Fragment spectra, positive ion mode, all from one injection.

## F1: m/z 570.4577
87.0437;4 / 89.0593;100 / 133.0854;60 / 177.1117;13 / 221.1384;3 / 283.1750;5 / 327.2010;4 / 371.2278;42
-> Likely formula C29H60O9 ([M+NH4]+, ion C29H64NO9+). Likely class: Organooxygen compounds. (p = 0.96). RT 609 s.
Fragment ions: 371.2278: C16H35O9+; 283.1750: C12H27O7+; 89.0593: C4H9O2+; 87.0437: C4H7O2+
Possible structures for C29H60O9 [M+NH4]+ (probability): CCCCCCCCCCCC(C)OCCOCCOCCOCCOCCOCCOCCOCCO (0.26); CCCCCCCCCCCCCOCCOCCOCCOCCOCCOCCOCCOCCO (0.14); CCCCCCCCCCC(CC)OCCOCCOCCOCCOCCOCCOCCOCCO (in silico) (0.04); CCCCCCC(CCCCCC)OCCOCCOCCOCCOCCOCCOCCOCCO (in silico) (0.03); none of these (0.53)

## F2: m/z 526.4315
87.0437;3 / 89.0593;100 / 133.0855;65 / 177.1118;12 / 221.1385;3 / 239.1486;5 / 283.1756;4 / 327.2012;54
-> Likely formula C27H56O8 ([M+NH4]+, ion C27H60NO8+). Likely class: Organooxygen compounds. (p = 0.99). RT 609 s.
Fragment ions: 327.2012: C14H31O8+; 239.1486: C10H23O6+
Possible structures for C27H56O8 [M+NH4]+ (probability): CCCCCCCCCCCCCOCCOCCOCCOCCOCCOCCOCCO (0.19); CCCCCCCCCCCC(C)OCCOCCOCCOCCOCCOCCOCCO (in silico) (0.10); none of these (0.71)

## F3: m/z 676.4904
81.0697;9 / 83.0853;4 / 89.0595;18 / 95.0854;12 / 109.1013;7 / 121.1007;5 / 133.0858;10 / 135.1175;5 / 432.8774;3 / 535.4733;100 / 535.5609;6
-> phosphatidylethanolamine; PE 31:1; C36H70NO8P; [M+H]+. RT 611 s.
Fragment ions: 535.4733: C34H63O4+; 135.1175: C10H15+; 121.1007: C9H13+; 109.1013: C8H13+; 95.0854: C7H11+; 81.0697: C6H9+

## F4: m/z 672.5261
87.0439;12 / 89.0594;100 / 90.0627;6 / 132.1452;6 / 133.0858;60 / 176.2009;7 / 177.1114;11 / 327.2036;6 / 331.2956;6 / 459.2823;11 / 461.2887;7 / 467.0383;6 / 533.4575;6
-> Likely formula C34H70O11 ([M+NH4]+, ion C34H74NO11+). Likely class: Organooxygen compounds. (p = 0.90). RT 611 s.
Fragment ions: 89.0594: C4H9O2+; 87.0439: C4H7O2+
Possible structures for C34H70O11 [M+NH4]+ (probability): CCCCCCCCCCCCCCOCCOCCOCCOCCOCCOCCOCCOCCOCCOCCO (0.28); CCCCCCCCCCCCC(C)OCCOCCOCCOCCOCCOCCOCCOCCOCCOCCO (in silico) (0.05); none of these (0.67)

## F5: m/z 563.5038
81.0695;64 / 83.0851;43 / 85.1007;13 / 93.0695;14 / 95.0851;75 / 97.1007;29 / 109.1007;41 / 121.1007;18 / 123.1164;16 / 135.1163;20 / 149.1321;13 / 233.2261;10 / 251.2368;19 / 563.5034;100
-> Composition C36H67O4+; not identified further. Likely class: Glycerolipids. (p = 0.99). RT 612 s.
Fragment ions: 563.5034: C36H67O4+ (precursor); 251.2368: C17H31O+; 233.2261: C17H29+; 149.1321: C11H17+; 135.1163: C10H15+; 123.1164: C9H15+; 121.1007: C9H13+; 109.1007: C8H13+; 97.1007: C7H13+; 95.0851: C7H11+; 93.0695: C7H9+; 85.1007: C6H13+; 83.0851: C6H11+; 81.0695: C6H9+

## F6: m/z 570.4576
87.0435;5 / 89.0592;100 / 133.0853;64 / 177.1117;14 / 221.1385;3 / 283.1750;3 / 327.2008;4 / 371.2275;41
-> Likely formula C29H60O9 ([M+NH4]+, ion C29H64NO9+). Likely class: Organooxygen compounds. (p = 0.96). RT 613 s.
Fragment ions: 371.2275: C16H35O9+; 89.0592: C4H9O2+; 87.0435: C4H7O2+
Possible structures for C29H60O9 [M+NH4]+ (probability): CCCCCCCCCCCC(C)OCCOCCOCCOCCOCCOCCOCCOCCO (0.26); CCCCCCCCCCCCCOCCOCCOCCOCCOCCOCCOCCOCCO (0.14); CCCCCCCCCCC(CC)OCCOCCOCCOCCOCCOCCOCCOCCO (in silico) (0.04); CCCCCCC(CCCCCC)OCCOCCOCCOCCOCCOCCOCCOCCO (in silico) (0.03); none of these (0.53)

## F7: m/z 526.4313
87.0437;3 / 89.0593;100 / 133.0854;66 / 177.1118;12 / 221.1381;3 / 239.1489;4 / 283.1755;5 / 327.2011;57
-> Likely formula C27H56O8 ([M+NH4]+, ion C27H60NO8+). Likely class: Organooxygen compounds. (p = 0.99). RT 613 s.
Fragment ions: 327.2011: C14H31O8+; 283.1755: C12H27O7+; 239.1489: C10H23O6+
Possible structures for C27H56O8 [M+NH4]+ (probability): CCCCCCCCCCCCCOCCOCCOCCOCCOCCOCCOCCO (0.19); CCCCCCCCCCCC(C)OCCOCCOCCOCCOCCOCCOCCO (in silico) (0.10); none of these (0.71)

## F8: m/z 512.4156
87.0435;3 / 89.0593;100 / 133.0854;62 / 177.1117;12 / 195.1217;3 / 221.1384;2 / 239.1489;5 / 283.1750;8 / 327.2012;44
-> Likely formula C26H54O8 ([M+NH4]+, ion C26H58NO8+). (p = 0.96). RT 613 s.
Fragment ions: 327.2012: C14H31O8+; 283.1750: C12H27O7+; 239.1489: C10H23O6+; 89.0593: C4H9O2+
Possible structures for C26H54O8 [M+NH4]+ (probability): Dodecylheptaglycol, CCCCCCCCCCCCOCCOCCOCCOCCOCCOCCOCCO (0.30); CCCCCCCCCCC(C)OCCOCCOCCOCCOCCOCCOCCO (in silico) (0.05); none of these (0.65)

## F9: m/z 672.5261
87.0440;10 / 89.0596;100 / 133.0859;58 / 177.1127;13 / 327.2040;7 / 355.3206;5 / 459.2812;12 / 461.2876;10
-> Likely formula C34H70O11 ([M+NH4]+, ion C34H74NO11+). Likely class: Organooxygen compounds. (p = 0.92). RT 615 s.
Fragment ions: 459.2812: C20H43O11+; 355.3206: C22H43O3+; 89.0596: C4H9O2+; 87.0440: C4H7O2+
Possible structures for C34H70O11 [M+NH4]+ (probability): CCCCCCCCCCCCCCOCCOCCOCCOCCOCCOCCOCCOCCOCCOCCO (0.28); CCCCCCCCCCCCC(C)OCCOCCOCCOCCOCCOCCOCCOCCOCCOCCO (in silico) (0.05); none of these (0.67)

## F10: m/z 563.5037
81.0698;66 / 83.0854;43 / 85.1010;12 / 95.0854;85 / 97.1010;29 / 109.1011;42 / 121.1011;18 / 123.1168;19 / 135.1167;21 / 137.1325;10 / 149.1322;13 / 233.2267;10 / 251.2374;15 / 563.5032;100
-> Likely formula C36H68O5 ([M+H-H2O]+, ion C36H67O4+). Likely class: Glycerolipids. (p = 0.94). RT 616 s.
Fragment ions: 563.5032: C36H67O4+ (precursor); 251.2374: C17H31O+; 233.2267: C17H29+; 149.1322: C11H17+; 137.1325: C10H17+; 135.1167: C10H15+; 123.1168: C9H15+; 121.1011: C9H13+; 109.1011: C8H13+; 97.1010: C7H13+; 95.0854: C7H11+; 85.1010: C6H13+; 83.0854: C6H11+; 81.0698: C6H9+

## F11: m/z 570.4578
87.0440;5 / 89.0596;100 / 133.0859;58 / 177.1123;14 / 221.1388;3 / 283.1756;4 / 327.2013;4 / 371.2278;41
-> Likely formula C29H60O9 ([M+NH4]+, ion C29H64NO9+). Likely class: Organooxygen compounds. (p = 0.96). RT 617 s.
Fragment ions: 371.2278: C16H35O9+; 283.1756: C12H27O7+; 89.0596: C4H9O2+; 87.0440: C4H7O2+
Possible structures for C29H60O9 [M+NH4]+ (probability): CCCCCCCCCCCC(C)OCCOCCOCCOCCOCCOCCOCCOCCO (0.26); CCCCCCCCCCCCCOCCOCCOCCOCCOCCOCCOCCOCCO (0.14); CCCCCCCCCCC(CC)OCCOCCOCCOCCOCCOCCOCCOCCO (in silico) (0.04); CCCCCCC(CCCCCC)OCCOCCOCCOCCOCCOCCOCCOCCO (in silico) (0.03); none of these (0.53)

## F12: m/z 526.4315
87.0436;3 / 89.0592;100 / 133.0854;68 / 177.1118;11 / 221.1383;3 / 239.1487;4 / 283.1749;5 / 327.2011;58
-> Likely formula C27H56O8 ([M+NH4]+, ion C27H60NO8+). Likely class: Organooxygen compounds. (p = 0.99). RT 619 s.
Fragment ions: 327.2011: C14H31O8+; 283.1749: C12H27O7+; 239.1487: C10H23O6+
Possible structures for C27H56O8 [M+NH4]+ (probability): CCCCCCCCCCCCCOCCOCCOCCOCCOCCOCCOCCO (0.19); CCCCCCCCCCCC(C)OCCOCCOCCOCCOCCOCCOCCO (in silico) (0.10); none of these (0.71)

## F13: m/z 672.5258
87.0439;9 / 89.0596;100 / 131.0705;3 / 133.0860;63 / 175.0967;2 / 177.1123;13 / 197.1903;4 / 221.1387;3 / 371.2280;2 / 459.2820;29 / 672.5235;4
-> Likely formula C34H70O11 ([M+NH4]+, ion C34H74NO11+). Likely class: Organooxygen compounds. (p = 0.93). RT 619 s.
Fragment ions: 672.5235: C34H74NO11+ (precursor); 197.1903: C13H25O+; 89.0596: C4H9O2+; 87.0439: C4H7O2+
Possible structures for C34H70O11 [M+NH4]+ (probability): CCCCCCCCCCCCCCOCCOCCOCCOCCOCCOCCOCCOCCOCCOCCO (0.28); CCCCCCCCCCCCC(C)OCCOCCOCCOCCOCCOCCOCCOCCOCCOCCO (in silico) (0.05); none of these (0.67)

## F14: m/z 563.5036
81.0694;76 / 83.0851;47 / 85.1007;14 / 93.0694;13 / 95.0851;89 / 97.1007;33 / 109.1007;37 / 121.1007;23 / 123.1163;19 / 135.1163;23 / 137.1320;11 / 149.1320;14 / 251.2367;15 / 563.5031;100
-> Composition C36H67O4+; not identified further. Likely class: Glycerolipids. (p = 0.99). RT 620 s.
Fragment ions: 563.5031: C36H67O4+ (precursor); 251.2367: C17H31O+; 149.1320: C11H17+; 137.1320: C10H17+; 135.1163: C10H15+; 123.1163: C9H15+; 121.1007: C9H13+; 109.1007: C8H13+; 97.1007: C7H13+; 95.0851: C7H11+; 93.0694: C7H9+; 85.1007: C6H13+; 83.0851: C6H11+; 81.0694: C6H9+

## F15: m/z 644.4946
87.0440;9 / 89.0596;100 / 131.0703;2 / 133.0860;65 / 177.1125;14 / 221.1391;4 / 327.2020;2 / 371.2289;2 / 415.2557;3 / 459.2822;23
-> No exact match. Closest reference: Polidocanol, CCCCCCCCCCCCOCCOCCOCCOCCOCCOCCOCCOCCOCCO ([M+NH4]+ 600.4681), shifted by +44.0262 (+C2H4O). Likely C32H66O11, observed as [M+NH4]+. Treat the relationship as a lead only. RT 620 s.
Fragment ions: 327.2020: C14H31O8+; 131.0703: C6H11O3+; 89.0596: C4H9O2+; 87.0440: C4H7O2+

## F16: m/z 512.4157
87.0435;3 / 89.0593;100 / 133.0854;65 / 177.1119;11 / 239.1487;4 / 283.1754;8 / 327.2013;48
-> Likely formula C26H54O8 ([M+NH4]+, ion C26H58NO8+). Likely class: Organooxygen compounds. (p = 0.96). RT 620 s.
Fragment ions: 327.2013: C14H31O8+; 283.1754: C12H27O7+; 239.1487: C10H23O6+; 89.0593: C4H9O2+
Possible structures for C26H54O8 [M+NH4]+ (probability): Dodecylheptaglycol, CCCCCCCCCCCCOCCOCCOCCOCCOCCOCCOCCO (0.30); CCCCCCCCCCC(C)OCCOCCOCCOCCOCCOCCOCCO (in silico) (0.05); none of these (0.65)

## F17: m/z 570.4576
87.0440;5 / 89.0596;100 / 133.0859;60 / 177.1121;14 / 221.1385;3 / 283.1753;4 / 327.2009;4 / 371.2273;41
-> Likely formula C29H60O9 ([M+NH4]+, ion C29H64NO9+). Likely class: Organooxygen compounds. (p = 0.96). RT 622 s.
Fragment ions: 371.2273: C16H35O9+; 327.2009: C14H31O8+; 283.1753: C12H27O7+; 89.0596: C4H9O2+; 87.0440: C4H7O2+
Possible structures for C29H60O9 [M+NH4]+ (probability): CCCCCCCCCCCC(C)OCCOCCOCCOCCOCCOCCOCCOCCO (0.26); CCCCCCCCCCCCCOCCOCCOCCOCCOCCOCCOCCOCCO (0.14); CCCCCCCCCCC(CC)OCCOCCOCCOCCOCCOCCOCCOCCO (in silico) (0.04); CCCCCCC(CCCCCC)OCCOCCOCCOCCOCCOCCOCCOCCO (in silico) (0.03); none of these (0.53)

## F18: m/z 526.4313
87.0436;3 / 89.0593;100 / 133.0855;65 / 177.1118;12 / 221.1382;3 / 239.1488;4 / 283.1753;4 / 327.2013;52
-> Likely formula C27H56O8 ([M+NH4]+, ion C27H60NO8+). Likely class: Organooxygen compounds. (p = 0.99). RT 623 s.
Fragment ions: 327.2013: C14H31O8+; 239.1488: C10H23O6+
Possible structures for C27H56O8 [M+NH4]+ (probability): CCCCCCCCCCCCCOCCOCCOCCOCCOCCOCCOCCO (0.19); CCCCCCCCCCCC(C)OCCOCCOCCOCCOCCOCCOCCO (in silico) (0.10); none of these (0.71)

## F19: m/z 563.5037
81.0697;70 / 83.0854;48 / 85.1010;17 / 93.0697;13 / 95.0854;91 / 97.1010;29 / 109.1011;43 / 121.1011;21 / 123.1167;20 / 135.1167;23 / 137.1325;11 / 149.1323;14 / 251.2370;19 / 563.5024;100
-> Likely formula C36H68O5 ([M+H-H2O]+, ion C36H67O4+). Likely class: Glycerolipids. (p = 0.94). RT 624 s.
Fragment ions: 563.5024: C36H67O4+ (precursor); 251.2370: C17H31O+; 149.1323: C11H17+; 137.1325: C10H17+; 135.1167: C10H15+; 123.1167: C9H15+; 121.1011: C9H13+; 109.1011: C8H13+; 97.1010: C7H13+; 95.0854: C7H11+; 93.0697: C7H9+; 85.1010: C6H13+; 83.0854: C6H11+; 81.0697: C6H9+

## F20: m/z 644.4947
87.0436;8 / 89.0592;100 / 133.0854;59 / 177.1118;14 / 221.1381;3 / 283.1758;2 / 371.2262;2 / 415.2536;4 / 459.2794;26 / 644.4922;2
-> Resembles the [M+NH4]+ spectrum of Polidocanol (CCCCCCCCCCCCOCCOCCOCCOCCOCCOCCOCCOCCOCCO, m/z 600.4681); the precursor differs by +C2H4O. Formula C32H66O11, [M+NH4]+. The formula is firmer than the structure. RT 624 s.
Fragment ions: 644.4922: C32H70NO11+ (precursor); 459.2794: C20H43O11+; 415.2536: C18H39O10+; 371.2262: C16H35O9+; 283.1758: C12H27O7+; 221.1381: C10H21O5+; 89.0592: C4H9O2+; 87.0436: C4H7O2+

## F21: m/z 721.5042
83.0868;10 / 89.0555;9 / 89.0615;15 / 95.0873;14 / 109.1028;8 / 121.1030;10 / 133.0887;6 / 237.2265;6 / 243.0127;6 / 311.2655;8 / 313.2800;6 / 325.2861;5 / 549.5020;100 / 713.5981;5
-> Unknown. RT 626 s.

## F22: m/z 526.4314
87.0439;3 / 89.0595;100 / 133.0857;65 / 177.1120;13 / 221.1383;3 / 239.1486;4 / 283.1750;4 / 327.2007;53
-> Likely formula C27H56O8 ([M+NH4]+, ion C27H60NO8+). (p = 0.99). RT 626 s.
Fragment ions: 327.2007: C14H31O8+; 283.1750: C12H27O7+; 239.1486: C10H23O6+
Possible structures for C27H56O8 [M+NH4]+ (probability): CCCCCCCCCCCCCOCCOCCOCCOCCOCCOCCOCCO (0.19); CCCCCCCCCCCC(C)OCCOCCOCCOCCOCCOCCOCCO (in silico) (0.10); none of these (0.71)

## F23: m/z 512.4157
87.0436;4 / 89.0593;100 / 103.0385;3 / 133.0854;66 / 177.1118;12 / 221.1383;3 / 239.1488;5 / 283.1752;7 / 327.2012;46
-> Likely formula C26H54O8 ([M+NH4]+, ion C26H58NO8+). Likely class: Organooxygen compounds. (p = 0.96). RT 627 s.
Fragment ions: 327.2012: C14H31O8+; 283.1752: C12H27O7+; 239.1488: C10H23O6+; 89.0593: C4H9O2+
Possible structures for C26H54O8 [M+NH4]+ (probability): Dodecylheptaglycol, CCCCCCCCCCCCOCCOCCOCCOCCOCCOCCOCCO (0.30); CCCCCCCCCCC(C)OCCOCCOCCOCCOCCOCCOCCO (in silico) (0.05); none of these (0.65)

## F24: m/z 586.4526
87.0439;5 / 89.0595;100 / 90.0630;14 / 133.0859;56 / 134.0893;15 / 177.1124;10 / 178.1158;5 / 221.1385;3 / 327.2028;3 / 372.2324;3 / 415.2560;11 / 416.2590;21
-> Likely formula C29H60O10 ([M+NH4]+, ion C29H64NO10+). Likely class: Organooxygen compounds. (p = 0.94). RT 627 s.
Fragment ions: 89.0595: C4H9O2+; 87.0439: C4H7O2+
Possible structures for C29H60O10 [M+NH4]+ (probability): CCCCCCCCCCCOCCOCCOCCOCCOCCOCCOCCOCCOCCO (0.17); CCCCCCCCCC(C)OCCOCCOCCOCCOCCOCCOCCOCCOCCO (in silico) (0.05); none of these (0.78)

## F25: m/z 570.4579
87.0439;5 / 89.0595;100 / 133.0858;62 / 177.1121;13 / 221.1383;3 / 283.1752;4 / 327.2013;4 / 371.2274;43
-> Likely formula C29H60O9 ([M+NH4]+, ion C29H64NO9+). Likely class: Organooxygen compounds. (p = 0.96). RT 627 s.
Fragment ions: 371.2274: C16H35O9+; 327.2013: C14H31O8+; 89.0595: C4H9O2+; 87.0439: C4H7O2+
Possible structures for C29H60O9 [M+NH4]+ (probability): CCCCCCCCCCCC(C)OCCOCCOCCOCCOCCOCCOCCOCCO (0.26); CCCCCCCCCCCCCOCCOCCOCCOCCOCCOCCOCCOCCO (0.14); CCCCCCCCCCC(CC)OCCOCCOCCOCCOCCOCCOCCOCCO (in silico) (0.04); CCCCCCC(CCCCCC)OCCOCCOCCOCCOCCOCCOCCOCCO (in silico) (0.03); none of these (0.53)

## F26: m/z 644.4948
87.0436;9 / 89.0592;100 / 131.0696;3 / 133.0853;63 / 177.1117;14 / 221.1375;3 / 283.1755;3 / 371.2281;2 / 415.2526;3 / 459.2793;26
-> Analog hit: Polidocanol | CCCCCCCCCCCCOCCOCCOCCOCCOCCOCCOCCOCCOCCO | [M+NH4]+ | delta +44.0262 | +C2H4O. So [M+NH4]+ of C32H66O11. Treat the relationship as a lead only. RT 628 s.
Fragment ions: 459.2793: C20H43O11+; 415.2526: C18H39O10+; 371.2281: C16H35O9+; 283.1755: C12H27O7+; 221.1375: C10H21O5+; 131.0696: C6H11O3+; 89.0592: C4H9O2+; 87.0436: C4H7O2+

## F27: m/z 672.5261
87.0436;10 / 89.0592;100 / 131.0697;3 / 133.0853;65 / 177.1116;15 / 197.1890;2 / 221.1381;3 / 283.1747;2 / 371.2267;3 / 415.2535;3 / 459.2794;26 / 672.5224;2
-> Likely formula C34H70O11 ([M+NH4]+, ion C34H74NO11+). Likely class: Organooxygen compounds. (p = 0.93). RT 629 s.
Fragment ions: 672.5224: C34H74NO11+ (precursor); 459.2794: C20H43O11+; 89.0592: C4H9O2+; 87.0436: C4H7O2+
Possible structures for C34H70O11 [M+NH4]+ (probability): CCCCCCCCCCCCCCOCCOCCOCCOCCOCCOCCOCCOCCOCCOCCO (0.28); CCCCCCCCCCCCC(C)OCCOCCOCCOCCOCCOCCOCCOCCOCCOCCO (in silico) (0.05); none of these (0.67)

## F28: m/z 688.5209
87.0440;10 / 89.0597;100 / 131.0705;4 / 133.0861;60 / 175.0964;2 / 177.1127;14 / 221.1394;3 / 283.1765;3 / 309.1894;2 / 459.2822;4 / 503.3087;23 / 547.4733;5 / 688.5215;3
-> Likely formula C34H70O12 ([M+NH4]+, ion C34H74NO12+). Likely class: Organooxygen compounds. (p = 0.89). RT 629 s.
Fragment ions: 688.5215: C34H74NO12+ (precursor); 89.0597: C4H9O2+; 87.0440: C4H7O2+
Possible structures for C34H70O12 [M+NH4]+ (probability): CCCCCCCCCCCCOCCOCCOCCOCCOCCOCCOCCOCCOCCOCCOCCO (0.36); CCCCCCCCCCC(C)OCCOCCOCCOCCOCCOCCOCCOCCOCCOCCOCCO (in silico) (0.04); none of these (0.60)

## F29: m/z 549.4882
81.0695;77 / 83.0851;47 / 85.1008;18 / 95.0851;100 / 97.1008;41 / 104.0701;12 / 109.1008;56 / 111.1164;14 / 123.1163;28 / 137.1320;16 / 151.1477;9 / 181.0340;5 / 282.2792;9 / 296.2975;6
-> Composition C35H65O4+; not identified further. Likely class: Glycerolipids. (p = 1.00). RT 629 s.
Fragment ions: 151.1477: C11H19+; 137.1320: C10H17+; 123.1163: C9H15+; 111.1164: C8H15+; 109.1008: C8H13+; 97.1008: C7H13+; 95.0851: C7H11+; 85.1008: C6H13+; 83.0851: C6H11+; 81.0695: C6H9+

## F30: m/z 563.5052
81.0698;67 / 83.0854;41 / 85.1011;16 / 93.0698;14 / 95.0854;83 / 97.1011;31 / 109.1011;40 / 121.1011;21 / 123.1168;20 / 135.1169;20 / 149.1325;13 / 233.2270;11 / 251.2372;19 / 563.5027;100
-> Composition C36H67O4+; not identified further. Likely class: Glycerolipids. (p = 0.99). RT 630 s.
Fragment ions: 563.5027: C36H67O4+ (precursor); 251.2372: C17H31O+; 233.2270: C17H29+; 149.1325: C11H17+; 135.1169: C10H15+; 123.1168: C9H15+; 121.1011: C9H13+; 109.1011: C8H13+; 97.1011: C7H13+; 95.0854: C7H11+; 93.0698: C7H9+; 85.1011: C6H13+; 83.0854: C6H11+; 81.0698: C6H9+

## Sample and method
Mass spectrometer: Orbitrap ID-X
Method: Orbitrap ID-X LC-MS/MS
Run type: blank
Project: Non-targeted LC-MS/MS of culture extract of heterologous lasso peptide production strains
